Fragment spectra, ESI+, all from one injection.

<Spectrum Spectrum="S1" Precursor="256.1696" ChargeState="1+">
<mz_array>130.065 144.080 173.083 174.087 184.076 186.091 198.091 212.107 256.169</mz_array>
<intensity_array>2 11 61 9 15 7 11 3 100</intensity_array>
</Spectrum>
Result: [M+H]+, C17H21NO, CCCCC=CCc1[nH]c2ccccc2c(=O)c1C, 2-(2-Heptenyl)-3-methyl-4-quinolinol [level 2]. Elutes at 9.2 min.
Assigned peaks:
- 130.065 C9H8N+
- 144.080 C10H10N+
- 173.083 C11H11NO+•
- 184.076 C12H10NO+ loss of C5H12
- 186.091 C12H12NO+ loss of C5H10
- 198.091 C13H12NO+ from *C=CCc1[nH]c2ccccc2c(=O)c1C
- 212.107 C14H14NO+ loss of C3H8
- 256.169 C17H22NO+ precursor

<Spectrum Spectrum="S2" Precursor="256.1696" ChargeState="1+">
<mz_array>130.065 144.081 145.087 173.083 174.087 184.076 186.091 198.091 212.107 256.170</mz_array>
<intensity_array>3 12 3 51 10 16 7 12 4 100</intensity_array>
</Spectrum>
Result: 2-(2-Heptenyl)-3-methyl-4-quinolinol, C17H21NO, [M+H]+, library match (level 2). SMILES CCCCC=CCc1[nH]c2ccccc2c(=O)c1C Isomers are not excluded. Elutes at 9.2 min.
Assigned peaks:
- 130.065 C9H8N+
- 144.081 C10H10N+
- 173.083 C11H11NO+•
- 184.076 C12H10NO+ loss of C5H12
- 186.091 C12H12NO+ loss of C5H10
- 198.091 C13H12NO+ from *C=CCc1[nH]c2ccccc2c(=O)c1C
- 212.107 C14H14NO+ loss of C3H8
- 256.170 C17H22NO+ precursor

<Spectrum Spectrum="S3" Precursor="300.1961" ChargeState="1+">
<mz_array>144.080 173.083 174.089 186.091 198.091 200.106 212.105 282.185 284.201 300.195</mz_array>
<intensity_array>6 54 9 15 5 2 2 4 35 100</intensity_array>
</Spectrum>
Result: C19H26NO2+; most likely C19H25NO2 as [M+H]+. No structure assigned. Elutes at 9.2 min.
Assigned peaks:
- 144.080 C10H10N+
- 173.083 C11H11NO+•
- 186.091 C12H12NO+
- 198.091 C13H12NO+
- 282.185 C19H24NO+ loss of H2O
- 300.195 C19H26NO2+ precursor
Ranked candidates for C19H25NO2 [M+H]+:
- 1-hydroxy-3-methyl-2-[(E)-non-2-enyl]quinolin-4-one, CCCCCCC=CCc1c(C)c(=O)c2ccccc2n1O, p=0.44
- 2-[(E)-1-hydroxynon-2-enyl]-3-methyl-1H-quinolin-4-one, CCCCCCC=CC(O)c1[nH]c2ccccc2c(=O)c1C, p=0.05
- not listed, p=0.51

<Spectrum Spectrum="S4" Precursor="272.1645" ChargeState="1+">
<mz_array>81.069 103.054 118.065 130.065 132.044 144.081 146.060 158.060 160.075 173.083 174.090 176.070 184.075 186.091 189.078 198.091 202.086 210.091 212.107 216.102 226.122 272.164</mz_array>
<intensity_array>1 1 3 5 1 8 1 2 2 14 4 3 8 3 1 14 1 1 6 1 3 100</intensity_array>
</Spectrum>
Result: Putatively HMHQ-N-oxide:db (C17H21NO2, [M+H]+): CCCCC=CCc1c(C)c(O)c2ccccc2[n+]1[O-]. Elutes at 9.2 min.
Assigned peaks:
- 81.069 C6H9+
- 103.054 C8H7+
- 118.065 C8H8N+
- 130.065 C9H8N+
- 132.044 C8H6NO+
- 144.081 C10H10N+
- 146.060 C9H8NO+
- 158.060 C10H8NO+
- 160.075 C10H10NO+
- 173.083 C11H11NO+•
- 176.070 C10H10NO2+ from *c1c(C)c(O)c2ccccc2[n+]1[O-]
- 184.075 C12H10NO+ loss of C5H12O
- 186.091 C12H12NO+ loss of C5H10O
- 198.091 C13H12NO+ loss of C4H10O
- 202.086 C12H12NO2+ loss of C5H10
- 210.091 C14H12NO+ loss of C3H10O
- 212.107 C14H14NO+ loss of C3H8O
- 216.102 C13H14NO2+ from *C=CCc1c(C)c(O)c2ccccc2[n+]1[O-]
- 226.122 C15H16NO+ loss of C2H6O
- 272.164 C17H22NO2+ precursor

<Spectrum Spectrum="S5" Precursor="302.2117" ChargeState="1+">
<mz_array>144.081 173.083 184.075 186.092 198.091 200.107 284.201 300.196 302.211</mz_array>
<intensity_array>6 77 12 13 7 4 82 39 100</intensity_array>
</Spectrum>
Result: C19H28NO2+; most likely C19H27NO2 as [M+H]+. No structure assigned. Elutes at 9.3 min.
Assigned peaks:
- 144.081 C10H10N+
- 173.083 C11H11NO+•
- 186.092 C12H12NO+
- 200.107 C13H14NO+
- 284.201 C19H26NO+ loss of H2O
- 302.211 C19H28NO2+ precursor
Ranked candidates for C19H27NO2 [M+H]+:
- CCCCCCCCCc1c(C)c(O)c2ccccc2[n+]1[O-], p=0.26
- Cc1c(CCCCCCCCCO)[nH]c2ccccc2c1=O (in silico), p=0.04
- not listed, p=0.70

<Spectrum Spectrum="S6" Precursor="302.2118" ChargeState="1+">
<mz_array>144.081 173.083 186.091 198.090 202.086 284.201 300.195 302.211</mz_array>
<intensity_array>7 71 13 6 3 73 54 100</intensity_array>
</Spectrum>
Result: C19H28NO2+; most likely C19H27NO2 as [M+H]+. No structure assigned. Elutes at 9.3 min.
Assigned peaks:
- 144.081 C10H10N+
- 173.083 C11H11NO+•
- 186.091 C12H12NO+
- 202.086 C12H12NO2+
- 284.201 C19H26NO+ loss of H2O
- 302.211 C19H28NO2+ precursor
Ranked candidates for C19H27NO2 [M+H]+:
- CCCCCCCCCc1c(C)c(O)c2ccccc2[n+]1[O-], p=0.26
- Cc1c(CCCCCCCCCO)[nH]c2ccccc2c1=O (in silico), p=0.04
- not listed, p=0.70

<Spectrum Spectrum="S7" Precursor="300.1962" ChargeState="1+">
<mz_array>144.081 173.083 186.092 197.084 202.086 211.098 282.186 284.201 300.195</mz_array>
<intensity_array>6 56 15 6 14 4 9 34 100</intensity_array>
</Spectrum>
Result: C19H26NO2+; most likely C19H25NO2 as [M+H]+. No structure assigned. Elutes at 9.4 min.
Assigned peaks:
- 144.081 C10H10N+
- 173.083 C11H11NO+•
- 186.092 C12H12NO+
- 197.084 C13H11NO+•
- 202.086 C12H12NO2+ loss of C7H14
- 282.186 C19H24NO+ loss of H2O
- 300.195 C19H26NO2+ precursor
Ranked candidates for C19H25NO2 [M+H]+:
- 1-hydroxy-3-methyl-2-[(E)-non-2-enyl]quinolin-4-one, CCCCCCC=CCc1c(C)c(=O)c2ccccc2n1O, p=0.44
- 2-[(E)-1-hydroxynon-2-enyl]-3-methyl-1H-quinolin-4-one, CCCCCCC=CC(O)c1[nH]c2ccccc2c(=O)c1C, p=0.05
- not listed, p=0.51

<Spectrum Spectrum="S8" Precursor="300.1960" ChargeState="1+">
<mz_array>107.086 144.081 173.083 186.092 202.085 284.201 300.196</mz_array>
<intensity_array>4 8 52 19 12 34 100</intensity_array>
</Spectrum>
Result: C19H26NO2+; most likely C19H25NO2 as [M+H]+. No structure assigned. Elutes at 9.4 min.
Assigned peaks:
- 107.086 C8H11+
- 144.081 C10H10N+
- 173.083 C11H11NO+•
- 186.092 C12H12NO+
- 202.085 C12H12NO2+ loss of C7H14
- 300.196 C19H26NO2+ precursor
Ranked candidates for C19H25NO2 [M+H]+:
- 1-hydroxy-3-methyl-2-[(E)-non-2-enyl]quinolin-4-one, CCCCCCC=CCc1c(C)c(=O)c2ccccc2n1O, p=0.43
- 1-methyl-2-(8-oxononyl)quinolin-4-one, CC(=O)CCCCCCCc1cc(=O)c2ccccc2n1C, p=0.05
- not listed, p=0.52

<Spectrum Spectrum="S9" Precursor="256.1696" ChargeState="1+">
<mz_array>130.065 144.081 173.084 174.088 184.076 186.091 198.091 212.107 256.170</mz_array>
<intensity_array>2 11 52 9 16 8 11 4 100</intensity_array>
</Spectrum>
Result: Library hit: 2-(2-Heptenyl)-3-methyl-4-quinolinol; C17H21NO; [M+H]+; C(=CCCCC)Cc1[nH]c2ccccc2c(=O)c1C. A positional isomer or stereoisomer could give the same spectrum. Elutes at 9.4 min.
Assigned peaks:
- 130.065 C9H8N+
- 144.081 C10H10N+
- 173.084 C11H11NO+•
- 184.076 C12H10NO+ loss of C5H12
- 186.091 C12H12NO+ loss of C5H10
- 198.091 C13H12NO+ from *C=CCc1[nH]c2ccccc2c(=O)c1C
- 212.107 C14H14NO+ loss of C3H8
- 256.170 C17H22NO+ precursor

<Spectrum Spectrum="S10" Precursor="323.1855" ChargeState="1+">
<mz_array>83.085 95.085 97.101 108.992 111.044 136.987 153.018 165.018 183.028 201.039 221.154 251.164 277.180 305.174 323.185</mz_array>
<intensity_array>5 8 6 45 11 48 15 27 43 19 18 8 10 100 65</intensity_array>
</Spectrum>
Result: C18H27O5+; most likely C18H26O5 as [M+H]+. No structure assigned. Elutes at 9.4 min.
Assigned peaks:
- 83.085 C6H11+
- 95.085 C7H11+
- 97.101 C7H13+
- 111.044 C6H7O2+
- 153.018 C7H5O4+
- 165.018 C8H5O4+
- 183.028 C8H7O5+
- 221.154 C14H21O2+
- 251.164 C15H23O3+ loss of C3H4O2
- 277.180 C17H25O3+ loss of CH2O2
- 305.174 C18H25O4+ loss of H2O
- 323.185 C18H27O5+ precursor
Ranked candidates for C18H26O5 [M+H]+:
- CCCCCCCC=C(C)C(=O)c1cc(C(=O)CCO)oc1O (in silico), p=0.11
- not listed, p=0.89

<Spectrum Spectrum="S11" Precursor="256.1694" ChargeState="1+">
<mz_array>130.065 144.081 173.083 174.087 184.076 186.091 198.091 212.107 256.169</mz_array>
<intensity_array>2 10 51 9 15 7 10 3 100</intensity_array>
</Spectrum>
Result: [M+H]+ of 2-(2-Heptenyl)-3-methyl-4-quinolinol (C17H21NO); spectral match. CCCCC=CCc1[nH]c2ccccc2c(=O)c1C A positional isomer or stereoisomer could give the same spectrum. Elutes at 9.5 min.
Assigned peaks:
- 130.065 C9H8N+
- 144.081 C10H10N+
- 173.083 C11H11NO+•
- 184.076 C12H10NO+ loss of C5H12
- 186.091 C12H12NO+ loss of C5H10
- 198.091 C13H12NO+ from *C=CCc1[nH]c2ccccc2c(=O)c1C
- 212.107 C14H14NO+ loss of C3H8
- 256.169 C17H22NO+ precursor

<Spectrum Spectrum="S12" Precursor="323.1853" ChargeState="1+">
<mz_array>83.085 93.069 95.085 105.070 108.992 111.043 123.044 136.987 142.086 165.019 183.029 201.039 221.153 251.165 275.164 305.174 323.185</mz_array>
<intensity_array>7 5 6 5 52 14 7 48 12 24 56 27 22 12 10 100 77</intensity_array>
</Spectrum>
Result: C18H27O5+; most likely C18H26O5 as [M+H]+. No structure assigned. Elutes at 9.5 min.
Assigned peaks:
- 83.085 C6H11+
- 93.069 C7H9+
- 95.085 C7H11+
- 105.070 C8H9+
- 111.043 C6H7O2+
- 123.044 C7H7O2+
- 165.019 C8H5O4+
- 183.029 C8H7O5+
- 221.153 C14H21O2+
- 251.165 C15H23O3+ loss of C3H4O2
- 275.164 C17H23O3+ loss of CH4O2
- 305.174 C18H25O4+ loss of H2O
- 323.185 C18H27O5+ precursor
Ranked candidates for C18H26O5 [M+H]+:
- CCCCCCCC=C(C)C(=O)c1cc(C(=O)CCO)oc1O (in silico), p=0.11
- not listed, p=0.89

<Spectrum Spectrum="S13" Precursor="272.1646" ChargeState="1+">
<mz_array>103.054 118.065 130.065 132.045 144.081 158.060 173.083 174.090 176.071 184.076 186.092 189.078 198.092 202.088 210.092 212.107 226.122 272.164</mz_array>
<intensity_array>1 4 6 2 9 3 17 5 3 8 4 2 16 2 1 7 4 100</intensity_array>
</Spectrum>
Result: C17H21NO2, [M+H]+: HMHQ-N-oxide:db or an isomer (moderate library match). CCCCC=CCc1c(C)c(O)c2ccccc2[n+]1[O-]. Elutes at 9.5 min.
Assigned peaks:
- 103.054 C8H7+
- 118.065 C8H8N+
- 130.065 C9H8N+
- 132.045 C8H6NO+
- 144.081 C10H10N+
- 158.060 C10H8NO+
- 173.083 C11H11NO+•
- 176.071 C10H10NO2+ loss of C7H12
- 184.076 C12H10NO+ loss of C5H12O
- 186.092 C12H12NO+ loss of C5H10O
- 198.092 C13H12NO+ loss of C4H10O
- 212.107 C14H14NO+ loss of C3H8O
- 226.122 C15H16NO+ loss of C2H6O
- 272.164 C17H22NO2+ precursor

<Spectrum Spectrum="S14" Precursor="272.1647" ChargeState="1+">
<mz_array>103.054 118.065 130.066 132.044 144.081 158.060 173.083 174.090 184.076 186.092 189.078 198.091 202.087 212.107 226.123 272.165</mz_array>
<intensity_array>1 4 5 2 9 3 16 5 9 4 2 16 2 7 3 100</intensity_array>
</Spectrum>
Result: Level 3: C17H21NO2 | [M+H]+ | HMHQ-N-oxide:db or isomer | CCCCC=CCc1c(C)c(O)c2ccccc2[n+]1[O-]. Elutes at 9.5 min.
Assigned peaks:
- 103.054 C8H7+
- 118.065 C8H8N+
- 130.066 C9H8N+
- 132.044 C8H6NO+
- 144.081 C10H10N+
- 158.060 C10H8NO+
- 173.083 C11H11NO+•
- 184.076 C12H10NO+ loss of C5H12O
- 186.092 C12H12NO+ loss of C5H10O
- 198.091 C13H12NO+ loss of C4H10O
- 202.087 C12H12NO2+ loss of C5H10
- 212.107 C14H14NO+ loss of C3H8O
- 226.123 C15H16NO+ loss of C2H6O
- 272.165 C17H22NO2+ precursor

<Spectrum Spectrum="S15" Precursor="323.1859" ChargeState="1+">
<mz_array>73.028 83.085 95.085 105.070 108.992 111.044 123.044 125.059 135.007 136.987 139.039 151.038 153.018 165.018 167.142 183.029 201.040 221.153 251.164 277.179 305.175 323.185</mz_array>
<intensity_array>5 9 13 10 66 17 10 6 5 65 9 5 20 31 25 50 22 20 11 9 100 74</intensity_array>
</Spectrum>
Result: C18H27O5+; most likely C18H26O5 as [M+H]+. No structure assigned. Elutes at 9.5 min.
Assigned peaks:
- 73.028 C3H5O2+
- 83.085 C6H11+
- 95.085 C7H11+
- 105.070 C8H9+
- 111.044 C6H7O2+
- 123.044 C7H7O2+
- 125.059 C7H9O2+
- 139.039 C7H7O3+
- 151.038 C8H7O3+
- 153.018 C7H5O4+
- 165.018 C8H5O4+
- 167.142 C11H19O+
- 183.029 C8H7O5+
- 221.153 C14H21O2+
- 251.164 C15H23O3+ loss of C3H4O2
- 277.179 C17H25O3+ loss of CH2O2
- 305.175 C18H25O4+ loss of H2O
- 323.185 C18H27O5+ precursor
Ranked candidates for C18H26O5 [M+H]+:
- CCCCCCCC=C(C)C(=O)c1cc(C(=O)CCO)oc1O (in silico), p=0.11
- not listed, p=0.89

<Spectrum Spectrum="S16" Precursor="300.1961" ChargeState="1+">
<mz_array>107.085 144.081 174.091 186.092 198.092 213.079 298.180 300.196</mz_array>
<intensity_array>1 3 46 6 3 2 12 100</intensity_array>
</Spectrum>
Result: C19H26NO2+; most likely C19H25NO2 as [M+H]+. No structure assigned. Elutes at 9.5 min.
Assigned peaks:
- 144.081 C10H10N+
- 174.091 C11H12NO+
- 186.092 C12H12NO+
- 198.092 C13H12NO+
- 300.196 C19H26NO2+ precursor

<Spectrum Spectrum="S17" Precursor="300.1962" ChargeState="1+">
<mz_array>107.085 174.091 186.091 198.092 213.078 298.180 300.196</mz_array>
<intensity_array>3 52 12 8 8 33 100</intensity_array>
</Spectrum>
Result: C19H26NO2+; most likely C19H25NO2 as [M+H]+. No structure assigned. Elutes at 9.6 min.
Assigned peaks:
- 107.085 C8H11+
- 174.091 C11H12NO+
- 186.091 C12H12NO+
- 198.092 C13H12NO+
- 300.196 C19H26NO2+ precursor

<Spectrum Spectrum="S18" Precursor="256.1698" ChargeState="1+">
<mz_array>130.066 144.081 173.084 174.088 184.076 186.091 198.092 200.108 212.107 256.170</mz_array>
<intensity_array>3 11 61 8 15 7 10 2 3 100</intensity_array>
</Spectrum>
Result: Neutral formula C17H21NO ([M+H]+); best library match 2-(2-Heptenyl)-3-methyl-4-quinolinol, SMILES Cc1c(CC=CCCCC)[nH]c2ccccc2c1=O. Elutes at 9.7 min.
Assigned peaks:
- 130.066 C9H8N+
- 144.081 C10H10N+
- 173.084 C11H11NO+•
- 184.076 C12H10NO+ loss of C5H12
- 186.091 C12H12NO+ loss of C5H10
- 198.092 C13H12NO+ from *C=CCc1[nH]c2ccccc2c(=O)c1C
- 200.108 C13H14NO+ from *C=CCc1[nH]c2ccccc2c(=O)c1C
- 212.107 C14H14NO+ loss of C3H8
- 256.170 C17H22NO+ precursor

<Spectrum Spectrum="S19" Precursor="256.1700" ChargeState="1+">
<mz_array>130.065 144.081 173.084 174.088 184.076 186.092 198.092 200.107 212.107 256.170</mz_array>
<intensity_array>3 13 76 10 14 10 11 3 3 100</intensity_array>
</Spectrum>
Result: [M+H]+, C17H21NO, CCCCC=CCc1[nH]c2ccccc2c(=O)c1C, 2-(2-Heptenyl)-3-methyl-4-quinolinol [level 2]. Elutes at 9.7 min.
Assigned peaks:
- 130.065 C9H8N+
- 144.081 C10H10N+
- 173.084 C11H11NO+•
- 184.076 C12H10NO+ loss of C5H12
- 186.092 C12H12NO+ loss of C5H10
- 198.092 C13H12NO+ from *C=CCc1[nH]c2ccccc2c(=O)c1C
- 200.107 C13H14NO+ from *C=CCc1[nH]c2ccccc2c(=O)c1C
- 212.107 C14H14NO+ loss of C3H8
- 256.170 C17H22NO+ precursor

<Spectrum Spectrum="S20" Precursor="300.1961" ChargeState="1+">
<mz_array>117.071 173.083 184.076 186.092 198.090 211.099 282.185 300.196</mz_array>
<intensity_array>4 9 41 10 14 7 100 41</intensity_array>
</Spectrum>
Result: The ion is best explained as C19H26NO2+. Elutes at 9.7 min.
Assigned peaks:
- 184.076 C12H10NO+
- 186.092 C12H12NO+
- 282.185 C19H24NO+ loss of H2O
- 300.196 C19H26NO2+ precursor

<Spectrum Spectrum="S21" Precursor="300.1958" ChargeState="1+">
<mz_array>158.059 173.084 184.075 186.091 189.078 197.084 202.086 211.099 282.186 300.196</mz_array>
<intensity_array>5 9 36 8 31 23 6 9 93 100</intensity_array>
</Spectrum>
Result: Level 4: C19H26NO2+. Elutes at 9.8 min.
Assigned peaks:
- 184.075 C12H10NO+
- 186.091 C12H12NO+
- 189.078 C11H11NO2+•
- 197.084 C13H11NO+•
- 202.086 C12H12NO2+ loss of C7H14
- 282.186 C19H24NO+ loss of H2O
- 300.196 C19H26NO2+ precursor

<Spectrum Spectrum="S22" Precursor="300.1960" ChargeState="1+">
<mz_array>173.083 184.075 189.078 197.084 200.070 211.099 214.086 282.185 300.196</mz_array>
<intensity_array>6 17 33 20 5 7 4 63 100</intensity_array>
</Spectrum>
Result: Composition C19H26NO2+; not identified further. Elutes at 9.8 min.
Assigned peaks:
- 184.075 C12H10NO+
- 189.078 C11H11NO2+•
- 197.084 C13H11NO+•
- 200.070 C12H10NO2+
- 211.099 C14H13NO+•
- 214.086 C13H12NO2+ loss of C6H14
- 282.185 C19H24NO+ loss of H2O
- 300.196 C19H26NO2+ precursor

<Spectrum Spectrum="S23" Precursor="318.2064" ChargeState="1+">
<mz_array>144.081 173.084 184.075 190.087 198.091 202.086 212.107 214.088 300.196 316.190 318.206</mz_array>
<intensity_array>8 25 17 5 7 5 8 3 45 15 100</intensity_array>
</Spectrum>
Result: Precursor ion composition C19H28NO3+; no structure assigned. Elutes at 9.8 min.
Assigned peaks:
- 144.081 C10H10N+
- 173.084 C11H11NO+•
- 190.087 C11H12NO2+
- 202.086 C12H12NO2+
- 300.196 C19H26NO2+ loss of H2O
- 318.206 C19H28NO3+ precursor

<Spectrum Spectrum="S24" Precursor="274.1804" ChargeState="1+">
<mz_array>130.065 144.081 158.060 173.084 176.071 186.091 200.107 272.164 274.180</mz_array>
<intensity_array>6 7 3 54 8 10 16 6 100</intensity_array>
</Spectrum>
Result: Level 3: related to the [M+H]+ ion of HMHQ, CCCCCCCc1nc2ccccc2c(O)c1C, with +O (+15.9949 Da). So [M+H]+ of C17H23NO2. Suggests an extra oxygen (hydroxylated or oxidized form). The link is tentative. Elutes at 9.8 min.
Assigned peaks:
- 130.065 C9H8N+
- 144.081 C10H10N+
- 173.084 C11H11NO+•
- 176.071 C10H10NO2+ loss of C7H14
- 186.091 C12H12NO+ loss of C5H12O
- 200.107 C13H14NO+ loss of C4H10O
- 274.180 C17H24NO2+ precursor

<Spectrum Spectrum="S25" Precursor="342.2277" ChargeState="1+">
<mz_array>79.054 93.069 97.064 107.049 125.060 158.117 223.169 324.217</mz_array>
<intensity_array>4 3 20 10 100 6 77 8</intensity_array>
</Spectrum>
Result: Composition C18H32NO5+; not identified further. Elutes at 9.8 min.
Assigned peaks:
- 97.064 C6H9O+
- 107.049 C7H7O+
- 125.060 C7H9O2+
- 158.117 C8H16NO2+
- 223.169 C14H23O2+
- 324.217 C18H30NO4+ loss of H2O

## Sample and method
Source: Burkholderia thailandensis
MS platform: impact II
Preparation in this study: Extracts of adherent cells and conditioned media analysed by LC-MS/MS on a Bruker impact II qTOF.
Material: bacterial culture extract
Strain: E264
Title: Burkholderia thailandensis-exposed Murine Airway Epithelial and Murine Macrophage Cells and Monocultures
